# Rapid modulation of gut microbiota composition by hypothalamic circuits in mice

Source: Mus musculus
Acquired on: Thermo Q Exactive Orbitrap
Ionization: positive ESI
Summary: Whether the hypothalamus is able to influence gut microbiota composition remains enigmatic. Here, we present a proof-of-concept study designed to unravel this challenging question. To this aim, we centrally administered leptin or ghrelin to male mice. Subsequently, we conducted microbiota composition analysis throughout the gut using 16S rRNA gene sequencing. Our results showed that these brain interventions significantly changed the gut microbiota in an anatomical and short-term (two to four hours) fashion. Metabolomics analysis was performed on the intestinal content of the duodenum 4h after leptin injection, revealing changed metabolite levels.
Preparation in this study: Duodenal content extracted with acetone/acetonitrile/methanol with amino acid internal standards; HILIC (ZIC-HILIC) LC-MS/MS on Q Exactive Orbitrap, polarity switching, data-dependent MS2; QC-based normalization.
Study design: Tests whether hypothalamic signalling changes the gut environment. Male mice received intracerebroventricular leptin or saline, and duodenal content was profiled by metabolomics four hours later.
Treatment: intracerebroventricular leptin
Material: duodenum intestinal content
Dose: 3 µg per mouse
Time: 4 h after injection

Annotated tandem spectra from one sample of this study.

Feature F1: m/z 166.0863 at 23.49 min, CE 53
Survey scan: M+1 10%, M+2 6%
53.039: 2.5% = C4H5+ (C5H7NO2 lost), 79.054: 5.2% = C6H7+ (*c1ccccc1), 91.054: 7.0% = C7H7+ benzyl/tropylium, 93.070: 5.1% = C7H9+ (*Cc1ccccc1)
95.049: 10.2% = C6H7O+ (C3H5NO lost), 103.054: 40.4% = C8H7+ (CH5NO2 lost), 105.045: 2.6%, 120.081: 100.0% = C8H10N+ phenylalanine immonium
166.085: 2.4% = precursor
Annotation: Putatively Phenylalanine (C9H11NO2, [M+H]+): c1cccc(CC(N)C(=O)O)c1

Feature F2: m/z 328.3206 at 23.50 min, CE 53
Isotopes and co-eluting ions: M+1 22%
57.058: 5.6%, 57.070: 11.2% = C4H9+, 65.916: 4.1%, 67.054: 4.1% = C5H7+
70.031: 4.1%, 70.065: 12.6% = C4H8N+, 71.086: 7.2% = C5H11+, 72.081: 99.3% = C4H10N+
74.980: 3.7%, 81.070: 7.6% = C6H9+, 90.091: 18.2% = C4H12NO+, 197.952: 5.0%
283.262: 24.4%, 328.321: 100.0% = precursor
Annotation: Ion C20H42NO2+, likely [M+H]+ of C20H41NO2; structure open. Likely class: Fatty Acyls.
Candidates for C20H41NO2 [M+H]+, with the chance of each: 2-(dimethylamino)ethyl hexadecanoate, CCCCCCCCCCCCCCCC(=O)OCCN(C)C 0.16; 1-(dimethylamino)ethyl hexadecanoate, CCCCCCCCCCCCCCCC(=O)OC(C)N(C)C 0.09; none of these 0.75

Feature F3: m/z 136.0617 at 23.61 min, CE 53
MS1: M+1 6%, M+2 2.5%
91.054: 3.9%, 92.002: 2.9%, 92.024: 9.5% = C4H2N3+ (CH4N2 lost), 94.040: 5.2% = C4H4N3+ (CH2N2 lost)
119.035: 26.5% = C5H3N4+ (NH3 lost), 132.976: 2.8%, 136.062: 100.0% = precursor
Annotation: Ion formula C5H6N5+; adduct and structure open.

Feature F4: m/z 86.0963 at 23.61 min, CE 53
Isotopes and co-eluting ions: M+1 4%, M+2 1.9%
58.065: 35.0% = C3H8N+ (C2H4 lost), 58.075: 16.5%, 69.070: 25.7% = C5H9+ (NH3 lost), 86.097: 100.0% = precursor
Annotation: Ion formula C5H12N+; adduct and structure open. May be an in-source fragment.

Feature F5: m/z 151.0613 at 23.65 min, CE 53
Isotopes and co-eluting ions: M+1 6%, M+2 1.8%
54.034: 0.7% = C3H4N+ (C3H3N3O lost), 55.029: 3.7% = C2H3N2+ (C4H4N2O lost), 58.915: 0.6%, 67.029: 0.6% = C3H3N2+ (C3H4N2O lost)
69.045: 2.2% = C3H5N2+ (C3H2N2O lost), 79.029: 1.6% = C4H3N2+ (C2H4N2O lost), 81.045: 1.5% = C4H5N2+ (C2H2N2O lost), 82.040: 3.3% = C3H4N3+ (C3H3NO lost)
94.040: 4.0% = C4H4N3+ (C2H3NO lost), 96.056: 1.1% = C4H6N3+ (C2HNO lost), 106.040: 1.6% = C5H4N3+ (CH3NO lost), 108.056: 2.1% = C5H6N3+ (HNCO lost)
110.035: 8.0% = C4H4N3O+ (C2H3N lost), 119.021: 0.8%, 124.051: 3.1% = C5H6N3O+ (HCN lost), 128.045: 0.8%
133.051: 5.5% = C6H5N4+ (H2O lost), 151.062: 100.0% = precursor
Annotation: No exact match. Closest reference: Hypoxanthine, O=c1[nH]cnc2[nH]cnc12 ([M+H]+ 137.0458), shifted by +14.0157 (+CH2). Likely C6H6N4O, observed as [M+H]+. Treat the relationship as a lead only.

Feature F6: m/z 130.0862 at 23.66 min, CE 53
55.950: 5.2%, 56.050: 9.3% = C3H6N+ (C3H6O2 lost), 57.070: 33.1% = C4H9+ (C2H3NO2 lost), 60.056: 6.1%
69.922: 6.9%, 70.065: 9.3% = C4H8N+ (C2H4O2 lost), 71.013: 72.8% = C3H3O2+ (C3H9N lost), 74.097: 19.5% = C4H12N+ (C2O2 lost)
84.081: 96.7% = C5H10N+ (CH2O2 lost), 85.040: 9.3%, 88.039: 100.0% = C3H6NO2+ (C3H6 lost), 89.079: 8.0%
102.985: 5.9%, 130.087: 15.3% = precursor
Annotation: Ion C6H12NO2+, likely [M+H]+ of C6H11NO2; structure open. Likely class: Carboxylic acids and derivatives.
Candidates for C6H11NO2 [M+H]+, with the chance of each: Pipecolic acid, O=C(O)C1CCCCN1 0.33; 2-iminohexanoic acid, CCCCC(=N)C(=O)O 0.04; none of these 0.63

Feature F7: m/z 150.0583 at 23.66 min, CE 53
56.050: 100.0% = C3H6N+ (C2H6O2S lost), 61.011: 83.6% = C2H5S+ (C3H7NO2 lost), 74.024: 7.4%, 74.060: 7.5%
102.055: 19.3% = C4H8NO2+ (CH4S lost), 103.036: 7.0%, 104.053: 61.2% = C4H10NS+ (CH2O2 lost), 126.941: 5.9%
133.032: 54.9% = C5H9O2S+ (NH3 lost), 150.058: 13.4% = precursor
Annotation: Methionine, C5H11NO2S, [M+H]+, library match (level 2). SMILES CSCCC(N)C(=O)O A positional isomer or stereoisomer could give the same spectrum.

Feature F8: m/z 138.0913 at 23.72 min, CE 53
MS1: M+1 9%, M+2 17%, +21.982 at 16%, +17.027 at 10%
54.958: 6.2%, 91.055: 17.6% = C7H7+ (CH5NO lost), 93.070: 19.7% = C7H9+ (CH3NO lost), 95.049: 28.6% = C6H7O+ (C2H5N lost)
103.055: 16.6% = C8H7+ (H2O + NH3 lost), 121.065: 100.0% = C8H9O+ (NH3 lost), 138.092: 18.8% = precursor
Annotation: Ion formula C8H12NO+; adduct and structure open.

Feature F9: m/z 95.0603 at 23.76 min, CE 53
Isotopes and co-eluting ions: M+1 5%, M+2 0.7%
53.998: 3.2%, 54.034: 100.0% = C3H4N+ (C2H3N lost), 95.061: 5.5% = precursor
Annotation: Ion formula C5H7N2+; adduct and structure open.

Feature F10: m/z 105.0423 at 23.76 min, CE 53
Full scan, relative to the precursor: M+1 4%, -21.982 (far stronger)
59.069: 13.1%, 60.029: 7.0%, 64.016: 100.0% = C2H3NNa+ (C2H3N lost), 73.018: 7.7%
92.002: 9.2%
Annotation: Ion formula C4H6N2Na+; adduct and structure open. This ion alone may not settle the call.

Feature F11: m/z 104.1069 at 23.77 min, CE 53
58.066: 100.0% = C3H8N+ (C2H6O lost), 60.081: 11.0% = C3H10N+ (C2H4O lost), 69.034: 3.7%, 86.060: 3.1%
87.044: 12.0%, 104.107: 39.4% = precursor
Annotation: Ion formula C5H14NO+; adduct and structure open.

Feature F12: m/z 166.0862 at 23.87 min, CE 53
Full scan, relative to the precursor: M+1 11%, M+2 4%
79.055: 5.1% = C6H7+ (*c1ccccc1), 91.054: 6.0% = C7H7+ benzyl/tropylium, 93.070: 4.7% = C7H9+ (*Cc1ccccc1), 95.049: 9.1% = C6H7O+ (C3H5NO lost)
103.054: 38.8% = C8H7+ (CH5NO2 lost), 120.081: 100.0% = C8H10N+ phenylalanine immonium, 166.087: 4.6% = precursor
Annotation: [M+H]+ of Phenylalanine (C9H11NO2); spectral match. NC(Cc1ccccc1)C(=O)O Regioisomers cannot be ruled out by MS2.
